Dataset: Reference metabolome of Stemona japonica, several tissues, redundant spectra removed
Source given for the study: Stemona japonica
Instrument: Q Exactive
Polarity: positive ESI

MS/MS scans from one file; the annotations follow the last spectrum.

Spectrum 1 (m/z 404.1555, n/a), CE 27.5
55.0187 11 C3H3O+
57.0344 10 C3H5O+
69.0343 48 C4H5O+
71.0499 9 C4H7O+
81.0342 24 C5H5O+
81.0707 8 C6H9+
85.0291 100 C4H5O2+
87.0083 39 C3H3O3+
91.0548 16 C7H7+
97.0290 40 C5H5O2+
99.0447 18 C5H7O2+
105.0187 51 C3H5O4+
109.0290 22 C6H5O2+
119.0496 18 C8H7O+
121.0650 20 C8H9O+
122.0968 10
127.0392 59 C6H7O3+
145.0496 32 C6H9O4+
147.0442 17 C9H7O2+
150.0914 15 C9H12NO+
159.0292 13 C6H7O5+
175.0392 29 C10H7O3+
182.1176 19 C10H16NO2+
189.0394 16 C7H9O6+
192.0412 9
205.0866 11 C12H13O3+ (loss of C5H13NO7)
207.0653 71 C11H11O4+ (loss of C6H15NO6)
220.1332 22 C13H18NO2+ (loss of C4H8O8)
221.1367 10
225.0757 31 C11H13O5+ (loss of C6H13NO5)
229.0866 10 C14H13O3+ (loss of C3H13NO7)
231.0504 12 C9H11O7+ (loss of C8H15NO3)
247.0970 12 C14H15O4+ (loss of C3H11NO6)
274.1436 12 C16H20NO3+ (loss of CH6O7)
376.2121 18
386.1982 20
Spectrum 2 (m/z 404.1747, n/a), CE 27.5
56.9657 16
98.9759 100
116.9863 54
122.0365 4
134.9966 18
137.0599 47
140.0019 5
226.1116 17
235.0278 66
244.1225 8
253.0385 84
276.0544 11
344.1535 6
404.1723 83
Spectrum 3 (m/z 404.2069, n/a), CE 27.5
67.0550 1 C5H7+
69.0344 5 C4H5O+
79.0549 2 C6H7+
80.0499 1 C5H6N+
81.0705 1 C6H9+
83.0134 1 C4H3O2+
91.0548 2 C7H7+
93.0703 1 C7H9+
105.0703 1 C8H9+
106.0656 2 C7H8N+
108.0815 1 C7H10N+
117.0704 1 C9H9+
120.0813 4 C8H10N+
121.0653 1 C8H9O+
121.0892 1
136.1122 4 C9H14N+
148.0759 1 C9H10NO+
154.1230 2 C9H16NO+
155.0336 1 C7H7O4+
159.0798 1 C11H11O+
162.1278 12 C11H16N+
175.0753 1 C11H11O2+
176.1074 1 C11H14NO+
176.1431 1 C12H18N+
183.0652 1 C9H11O4+
190.1227 1 C12H16NO+
195.0652 1 C10H11O4+
204.1385 10 C13H18NO+
232.1696 2 C15H22NO+ (loss of C7H8O5)
233.0808 1 C13H13O4+ (loss of C9H17NO2)
243.1022 2 C15H15O3+ (loss of C7H15NO3)
263.0923 1 C14H15O5+ (loss of C8H15NO)
273.1122 1 C16H17O4+ (loss of C6H13NO2)
275.1279 9 C16H19O4+ (loss of C6H11NO2)
388.2115 2
404.2068 100 C22H30NO6+ precursor
Spectrum 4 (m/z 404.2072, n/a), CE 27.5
67.0551 1 C5H7+
69.0344 4 C4H5O+
79.0549 1 C6H7+
80.0501 1 C5H6N+
81.0706 1 C6H9+
91.0549 1 C7H7+
93.0702 1 C7H9+
95.0497 1 C6H7O+
96.0815 2 C6H10N+
100.1126 1 C6H14N+
105.0702 1 C8H9+
106.0658 4 C7H8N+
107.0859 1 C8H11+
117.0704 1 C9H9+
120.0811 1 C8H10N+
134.0965 1 C9H12N+
136.1123 3 C9H14N+
138.1279 4 C9H16N+
148.0758 1 C9H10NO+
154.1225 2 C9H16NO+
162.0918 1 C10H12NO+
162.1281 1 C11H16N+
163.1117 1 C11H15O+
164.1072 1 C10H14NO+
165.0552 1 C9H9O3+
176.1439 1 C12H18N+
179.0705 1 C10H11O3+
183.0653 1 C9H11O4+
202.1239 1
204.1386 7 C13H18NO+
220.1341 4 C13H18NO2+ (loss of C9H12O4)
258.1494 1 C16H20NO2+ (loss of C6H10O4)
275.1281 2 C16H19O4+ (loss of C6H11NO2)
291.1235 2 C16H19O5+ (loss of C6H11NO)
386.1971 7 C22H28NO5+ (loss of H2O)
404.2070 100 C22H30NO6+ precursor
Spectrum 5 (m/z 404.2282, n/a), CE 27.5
57.0344 7 C3H5O+
69.0343 6 C4H5O+
71.0499 11 C4H7O+
80.0502 19 C5H6N+
85.0291 15 C4H5O2+
94.0654 4 C6H8N+
95.0497 15 C6H7O+
99.0445 10 C5H7O2+
120.0808 5 C8H10N+
138.0916 10 C8H12NO+
148.0759 6 C9H10NO+
148.1122 6 C10H14N+
162.1272 4 C11H16N+
166.1228 22 C10H16NO+
184.0967 8 C9H14NO3+
220.1330 10 C13H18NO2+ (loss of C6H16O6)
224.1646 15 C13H22NO2+ (loss of C6H12O6)
232.1335 12
250.1429 6
270.1706 7 C14H24NO4+ (loss of C5H10O4)
290.1750 13 C17H24NO3+ (loss of C2H10O5)
308.1844 7
336.1806 12 C18H26NO5+ (loss of CH8O3)
340.2120 24 C18H30NO5+ (loss of CH2O2 + H2O)
386.2179 100 C19H32NO7+ (loss of H2O)
387.2204 9
Spectrum 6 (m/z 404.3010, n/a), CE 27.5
55.0187 31 C3H3O+
55.0551 26 C4H7+
67.0551 49 C5H7+
69.0342 15 C4H5O+
69.0707 25 C5H9+
71.0863 16 C5H11+
79.0549 34 C6H7+
81.0705 57 C6H9+
83.0863 33 C6H11+
85.1017 15 C6H13+
91.0549 32 C7H7+
93.0704 32 C7H9+
95.0498 13 C6H7O+
95.0860 37 C7H11+
97.0653 12 C6H9O+
99.0808 24 C6H11O+
104.9927 17
105.0703 44 C8H9+
107.0860 26 C8H11+
109.0652 17 C7H9O+
111.0808 41 C7H11O+
113.0966 16 C7H13O+
119.0858 29 C9H11+
121.1015 18 C9H13+
133.1014 21 C10H13+
135.0803 19 C9H11O+
137.0598 22 C8H9O2+
147.1170 24 C11H15+
151.1120 15 C10H15O+
161.1325 15 C12H17+
165.1277 22 C11H17O+
277.2160 100 C18H29O2+ (loss of C3H13NO4)
295.2274 28 C18H31O3+ (loss of C3H11NO3)
351.2530 100 C21H35O4+ (loss of 2 H2O + NH3)
352.2553 18
369.2637 89 C21H37O5+ (loss of H2O + NH3)
Spectrum 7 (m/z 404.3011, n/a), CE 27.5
55.0551 31 C4H7+
57.0345 19 C3H5O+
67.0551 55 C5H7+
69.0708 26 C5H9+
70.0661 18
71.0865 26 C5H11+
79.0549 32 C6H7+
81.0706 100 C6H9+
83.0864 15 C6H11+
91.0548 34 C7H7+
93.0705 49 C7H9+
95.0861 44 C7H11+
97.0654 14 C6H9O+
104.9929 38
105.0707 17 C8H9+
107.0862 38 C8H11+
109.0655 13 C7H9O+
109.1014 16 C8H13+
111.0805 16 C7H11O+
117.0708 15 C9H9+
125.0960 20 C8H13O+
137.0601 19 C8H9O2+
149.1328 20 C11H17+
151.1121 13 C10H15O+
159.1171 27 C12H15+
177.1273 21 C12H17O+
179.1421 13
195.1393 14
259.2073 13
262.9814 19
269.1742 80
270.1762 13
277.2170 29 C18H29O2+ (loss of C3H13NO4)
300.1373 12
322.9882 12
351.2527 34 C21H35O4+ (loss of 2 H2O + NH3)
Spectrum 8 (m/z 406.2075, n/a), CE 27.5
53.0394 6 C4H5+
55.0187 10 C3H3O+
57.0343 4 C3H5O+
61.0294 5 C2H5O2+
67.0551 5 C5H7+
69.0343 43 C4H5O+
71.0502 5 C4H7O+
73.0290 6 C3H5O2+
81.0342 28 C5H5O+
81.0706 11 C6H9+
85.0291 100 C4H5O2+
87.0084 41 C3H3O3+
97.0290 26 C5H5O2+
97.0653 4 C6H9O+
99.0444 16 C5H7O2+
105.0187 60 C3H5O4+
108.0451 5
109.0290 28 C6H5O2+
109.0651 5 C7H9O+
127.0392 74 C6H7O3+
142.1226 9
145.0497 39 C6H9O4+
159.0289 14 C6H7O5+
231.0504 24 C9H11O7+ (loss of C9H21NO2)
335.1489 5 C18H23O6+ (loss of H9NO3)
388.2111 4
Spectrum 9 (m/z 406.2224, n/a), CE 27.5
55.0186 1 C3H3O+
67.0550 2 C5H7+
69.0343 3 C4H5O+
70.0660 2 C4H8N+
79.0550 3 C6H7+
80.0502 3 C5H6N+
81.0705 10 C6H9+
82.0658 1 C5H8N+
84.0814 4 C5H10N+
91.0548 1 C7H7+
93.0704 2 C7H9+
94.0655 2 C6H8N+
96.0812 3 C6H10N+
105.0703 2 C8H9+
108.0812 3 C7H10N+
109.0652 3 C7H9O+
122.0968 4 C8H12N+
124.1121 2 C8H14N+
125.0596 2 C7H9O2+
126.0915 4 C7H12NO+
134.0965 10 C9H12N+
137.0597 9 C8H9O2+
148.1122 2 C10H14N+
150.0913 5 C9H12NO+
152.1070 24 C9H14NO+
164.1073 2 C10H14NO+
168.1023 2 C9H14NO2+
174.1278 2 C12H16N+
182.1177 8 C10H16NO2+
192.1382 2 C12H18NO+
200.1279 6 C10H18NO3+
222.1498 2 C13H20NO2+ (loss of C9H12O4)
290.1747 7 C17H24NO3+ (loss of C5H8O3)
314.1747 2 C19H24NO3+ (loss of C3H8O3)
388.2117 9 C22H30NO5+ (loss of H2O)
406.2220 100 C22H32NO6+ precursor
Spectrum 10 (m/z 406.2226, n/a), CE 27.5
55.0186 1 C3H3O+
69.0343 4 C4H5O+
70.0659 1 C4H8N+
79.0549 2 C6H7+
80.0502 3 C5H6N+
81.0706 11 C6H9+
82.0658 2 C5H8N+
84.0815 4 C5H10N+
91.0547 1 C7H7+
93.0706 2 C7H9+
94.0657 2 C6H8N+
96.0815 3 C6H10N+
105.0703 1 C8H9+
108.0812 2 C7H10N+
109.0653 4 C7H9O+
122.0966 3 C8H12N+
124.0758 2 C7H10NO+
124.1121 2 C8H14N+
125.0600 2 C7H9O2+
126.0915 5 C7H12NO+
134.0966 9 C9H12N+
137.0598 8 C8H9O2+
148.1121 2 C10H14N+
150.0916 5 C9H12NO+
152.1071 27 C9H14NO+
154.1225 1 C9H16NO+
164.1071 2 C10H14NO+
168.1023 2 C9H14NO2+
182.1178 9 C10H16NO2+
192.1381 3 C12H18NO+
198.1129 1 C10H16NO3+
200.1280 8 C10H18NO3+
222.1495 3 C13H20NO2+ (loss of C9H12O4)
314.1748 2 C19H24NO3+ (loss of C3H8O3)
388.2113 8 C22H30NO5+ (loss of H2O)
406.2224 100 C22H32NO6+ precursor
Spectrum 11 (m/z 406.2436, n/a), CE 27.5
55.0551 17 C4H7+
67.0550 4 C5H7+
69.0344 5 C4H5O+
79.0553 6
81.0705 16 C6H9+
83.0499 15 C5H7O+
83.0864 12 C6H11+
85.0293 9 C4H5O2+
91.0549 9 C7H7+
93.0706 8 C7H9+
95.0498 7 C6H7O+
95.0862 7 C7H11+
97.0654 11 C6H9O+
105.0706 9 C8H9+
107.0862 14 C8H11+
109.0653 20 C7H9O+
109.1015 22 C8H13+
111.0806 5 C7H11O+
119.0863 7 C9H11+
121.1014 9 C9H13+
123.0808 4 C8H11O+
123.1172 9 C9H15+
125.0958 4 C8H13O+
131.0859 8 C10H11+
133.1013 28 C10H13+
145.1011 4 C11H13+
147.1171 13 C11H15+
149.1327 5 C11H17+
151.1118 22 C10H15O+
153.0914 6 C9H13O2+
167.1431 18 C11H19O+
173.1330 15 C13H17+
191.1424 17 C13H19O+
209.1538 100 C13H21O2+ (loss of C6H15NO6)
210.1572 5
227.1640 19 C13H23O3+ (loss of C6H13NO5)
Spectrum 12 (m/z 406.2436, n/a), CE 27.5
67.0549 14 C5H7+
69.0343 26 C4H5O+
71.0500 15 C4H7O+
79.0548 15 C6H7+
81.0706 27 C6H9+
83.0497 13 C5H7O+
84.0815 18
85.0291 36 C4H5O2+
93.0705 21 C7H9+
95.0495 27 C6H7O+
95.0862 15 C7H11+
97.0293 15 C5H5O2+
97.0655 24 C6H9O+
99.0447 19 C5H7O2+
105.0705 15 C8H9+
107.0862 20 C8H11+
109.0652 33 C7H9O+
119.0862 16 C9H11+
121.0649 14 C8H9O+
121.1015 25 C9H13+
127.0393 16 C6H7O3+
131.0856 13 C10H11+
133.1013 41 C10H13+
134.0966 13
147.1172 25 C11H15+
150.0916 22 C9H12NO+
159.0655 14 C7H11O4+
167.0705 28 C9H11O3+
173.1329 24 C13H17+
182.1177 100 C10H16NO2+
191.1425 28 C13H19O+
209.1537 82 C13H21O2+ (loss of C6H15NO6)
227.0914 33
227.1643 70 C13H23O3+ (loss of C6H13NO5)
276.1597 22 C16H22NO3+ (loss of C3H14O5)
388.2121 80

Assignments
1 (404.1555): Composition C17H26NO10+; not identified further.
2 (404.1747): Unknown.
3 (404.2069): C22H30NO6+; most likely C22H29NO6 as [M+H]+. No structure assigned.
4 (404.2072): C22H30NO6+; most likely C22H29NO6 as [M+H]+. No structure assigned.
5 (404.2282): Best ion formula, uncertain: C19H34NO8+.
6 (404.3010): C21H42NO6+; most likely C21H38O6 as [M+NH4]+. No structure assigned.
7 (404.3011): C21H42NO6+; most likely C21H38O6 as [M+NH4]+. No structure assigned.
8 (406.2075): C18H32NO9+; most likely C18H28O9 as [M+NH4]+. No structure assigned.
9 (406.2224): C22H32NO6+; most likely C22H31NO6 as [M+H]+. No structure assigned.
10 (406.2226): C22H32NO6+; most likely C22H31NO6 as [M+H]+. No structure assigned.
11 (406.2436): C19H36NO8+; most likely C19H32O8 as [M+NH4]+. No structure assigned.
12 (406.2436): Composition C19H36NO8+; not identified further.
